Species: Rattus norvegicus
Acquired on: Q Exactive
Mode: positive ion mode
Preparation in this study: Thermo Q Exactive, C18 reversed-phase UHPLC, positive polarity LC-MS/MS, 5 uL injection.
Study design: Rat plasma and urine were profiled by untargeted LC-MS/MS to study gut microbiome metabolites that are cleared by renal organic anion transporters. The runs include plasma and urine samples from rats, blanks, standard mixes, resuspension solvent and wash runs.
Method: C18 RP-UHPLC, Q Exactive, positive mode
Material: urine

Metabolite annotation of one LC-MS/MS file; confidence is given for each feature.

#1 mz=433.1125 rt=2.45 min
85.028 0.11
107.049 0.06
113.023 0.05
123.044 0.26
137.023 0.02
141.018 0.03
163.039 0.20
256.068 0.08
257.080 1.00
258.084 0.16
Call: Composition C21H21O10+; not identified further. Class: Isoflavonoids. Estimated probability 1.00.
Annotated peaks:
- 257.080 = C15H13O4+
- 163.039 = C9H7O3+
- 123.044 = C7H7O2+
- 113.023 = C5H5O3+
- 107.049 = C7H7O+
- 85.028 = C4H5O2+

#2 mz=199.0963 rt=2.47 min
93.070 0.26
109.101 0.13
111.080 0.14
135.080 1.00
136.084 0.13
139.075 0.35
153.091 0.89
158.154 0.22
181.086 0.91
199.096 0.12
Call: Likely formula C10H14O4 ([M+H]+, ion C10H15O4+). Estimated probability 0.97.
Annotated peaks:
- 199.096 = C10H15O4+ precursor
- 181.086 = C10H13O3+ (loss of H2O)
- 153.091 = C9H13O2+ (loss of CH2O2)
- 139.075 = C8H11O2+ (loss of C2H4O2)
- 135.080 = C9H11O+ (loss of CH2O2 + H2O)
- 111.080 = C7H11O+ (loss of C3H4O3)
- 109.101 = C8H13+ (loss of C2H2O4)
- 93.070 = C7H9+

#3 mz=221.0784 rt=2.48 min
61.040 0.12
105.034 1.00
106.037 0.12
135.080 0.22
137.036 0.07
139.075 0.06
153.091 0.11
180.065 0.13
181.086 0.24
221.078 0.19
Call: Likely formula C10H14O4 ([M+Na]+, ion C10H14NaO4+). This ion alone may not settle the call. Estimated probability 0.91.
Annotated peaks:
- 221.078 = C10H14NaO4+ precursor
- 181.086 = C10H13O3+ (loss of HNaO)
- 153.091 = C9H13O2+ (loss of CHNaO2)
- 139.075 = C8H11O2+ (loss of C2H3NaO2)
- 135.080 = C9H11O+ (loss of CH3NaO3)
- 105.034 = C7H5O+

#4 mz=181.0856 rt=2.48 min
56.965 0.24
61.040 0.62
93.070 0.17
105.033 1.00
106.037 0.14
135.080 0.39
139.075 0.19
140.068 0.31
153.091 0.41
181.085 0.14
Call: Composition C10H13O3+; not identified further. Estimated probability 1.00.
Annotated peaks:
- 181.085 = C10H13O3+ precursor
- 153.091 = C9H13O2+ (loss of CO)
- 139.075 = C8H11O2+ (loss of C2H2O)
- 135.080 = C9H11O+ (loss of CH2O2)
- 105.033 = C7H5O+ (loss of C3H8O2)
- 93.070 = C7H9+ (loss of C3H4O3)

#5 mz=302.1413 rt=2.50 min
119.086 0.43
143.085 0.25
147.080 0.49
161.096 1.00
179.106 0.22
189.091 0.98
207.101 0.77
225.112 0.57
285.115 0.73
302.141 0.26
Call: Composition C14H24NO4S+; not identified further. Estimated probability 0.92.
Annotated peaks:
- 302.141 = C14H24NO4S+ precursor
- 285.115 = C14H21O4S+ (loss of NH3)
- 225.112 = C12H17O4+ (loss of C2H7NS)
- 207.101 = C12H15O3+ (loss of C2H9NOS)
- 189.091 = C12H13O2+
- 179.106 = C11H15O2+
- 161.096 = C11H13O+
- 147.080 = C10H11O+
- 143.085 = C11H11+
- 119.086 = C9H11+

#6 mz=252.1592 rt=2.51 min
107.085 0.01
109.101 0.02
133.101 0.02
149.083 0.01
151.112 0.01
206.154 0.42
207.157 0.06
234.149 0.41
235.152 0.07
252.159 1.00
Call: Likely formula C14H21NO3 ([M+H]+, ion C14H22NO3+). Estimated probability 0.93.
Annotated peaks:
- 252.159 = C14H22NO3+ precursor
- 234.149 = C14H20NO2+ (loss of H2O)
- 206.154 = C13H20NO+ (loss of CH2O2)
- 133.101 = C10H13+
- 109.101 = C8H13+
Ranked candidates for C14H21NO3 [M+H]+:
- 0.10 CC(C)CC(NCCc1ccc(O)cc1)C(=O)O
- 0.06 8-(5-hydroxy-6-methyl-2-pyridinyl)octanoic acid, Cc1nc(CCCCCCCC(=O)O)ccc1O
- 0.05 2-[(2-hydroxy-2-phenylethyl)amino]-4-methylpentanoic acid, CC(C)CC(NCC(O)c1ccccc1)C(=O)O
- 0.79 something else

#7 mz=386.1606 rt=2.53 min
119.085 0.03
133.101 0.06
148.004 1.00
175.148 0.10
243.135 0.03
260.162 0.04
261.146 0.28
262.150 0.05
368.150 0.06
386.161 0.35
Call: Likely formula C16H29NO6S ([M+Na]+, ion C16H29NNaO6S+). Estimated probability 0.99.
Annotated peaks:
- 386.161 = C16H29NNaO6S+ precursor
- 368.150 = C16H27NNaO5S+ (loss of H2O)
- 261.146 = C14H22NaO3+
- 175.148 = C13H19+
- 133.101 = C10H13+

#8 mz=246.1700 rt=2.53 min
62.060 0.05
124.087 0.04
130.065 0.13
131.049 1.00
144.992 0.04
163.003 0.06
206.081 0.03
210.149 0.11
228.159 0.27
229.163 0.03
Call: Composition C12H24NO4+; not identified further. Estimated probability 0.98.
Annotated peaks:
- 228.159 = C12H22NO3+ (loss of H2O)
- 210.149 = C12H20NO2+ (loss of 2 H2O)
- 131.049 = C9H7O+
- 130.065 = C9H8N+
- 62.060 = C2H8NO+

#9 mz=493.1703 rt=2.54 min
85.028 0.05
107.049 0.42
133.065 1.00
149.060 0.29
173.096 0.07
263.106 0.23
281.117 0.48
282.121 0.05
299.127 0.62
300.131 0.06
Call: Likely formula C24H28O11 ([M+H]+, ion C24H29O11+). Estimated probability 0.97.
Annotated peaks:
- 299.127 = C18H19O4+
- 281.117 = C18H17O3+
- 263.106 = C18H15O2+
- 173.096 = C12H13O+
- 149.060 = C9H9O2+
- 133.065 = C9H9O+
- 107.049 = C7H7O+
- 85.028 = C4H5O2+

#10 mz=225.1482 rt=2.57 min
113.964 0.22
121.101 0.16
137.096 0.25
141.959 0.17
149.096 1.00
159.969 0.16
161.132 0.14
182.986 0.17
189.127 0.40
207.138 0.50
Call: Composition C13H21O3+; not identified further. Estimated probability 0.99.
Annotated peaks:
- 207.138 = C13H19O2+ (loss of H2O)
- 189.127 = C13H17O+ (loss of 2 H2O)
- 161.132 = C12H17+ (loss of CH2O2 + H2O)
- 149.096 = C10H13O+ (loss of C3H8O2)
- 137.096 = C9H13O+ (loss of C4H8O2)
- 121.101 = C9H13+

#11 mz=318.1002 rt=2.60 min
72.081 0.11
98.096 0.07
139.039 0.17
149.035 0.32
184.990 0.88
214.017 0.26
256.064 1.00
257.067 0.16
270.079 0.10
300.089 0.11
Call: Likely formula C13H19NO6S ([M+H]+, ion C13H20NO6S+). Class: Benzene and substituted derivatives. Estimated probability 1.00.
Annotated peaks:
- 300.089 = C13H18NO5S+ (loss of H2O)
- 270.079 = C12H16NO4S+ (loss of CH4O2)
- 256.064 = C11H14NO4S+ (loss of C2H6O2)
- 214.017 = C8H8NO4S+
- 184.990 = C7H5O4S+
- 139.039 = C7H7O3+
- 98.096 = C6H12N+
- 72.081 = C4H10N+
Ranked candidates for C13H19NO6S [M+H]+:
- 0.12 CCCN(CC(O)CO)S(=O)(=O)c1ccc(C(=O)O)cc1 (in silico)
- 0.88 something else

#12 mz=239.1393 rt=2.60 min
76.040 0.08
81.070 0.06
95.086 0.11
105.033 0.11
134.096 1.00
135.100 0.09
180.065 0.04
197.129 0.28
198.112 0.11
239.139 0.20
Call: Likely formula C12H18N2O3 ([M+H]+, ion C12H19N2O3+). Class: Carboxylic acids and derivatives. Estimated probability 0.95.
Annotated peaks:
- 239.139 = C12H19N2O3+ precursor
- 198.112 = C10H16NO3+ (loss of C2H3N)
- 197.129 = C10H17N2O2+ (loss of C2H2O)
- 180.065 = C9H10NO3+ (loss of C3H9N)
- 134.096 = C9H12N+
- 105.033 = C7H5O+
- 95.086 = C7H11+
- 81.070 = C6H9+
- 76.040 = C2H6NO2+
Ranked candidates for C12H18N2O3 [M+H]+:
- 0.20 CC(=O)NC(CCCCn1cccc1)C(=O)O (in silico)
- 0.80 something else
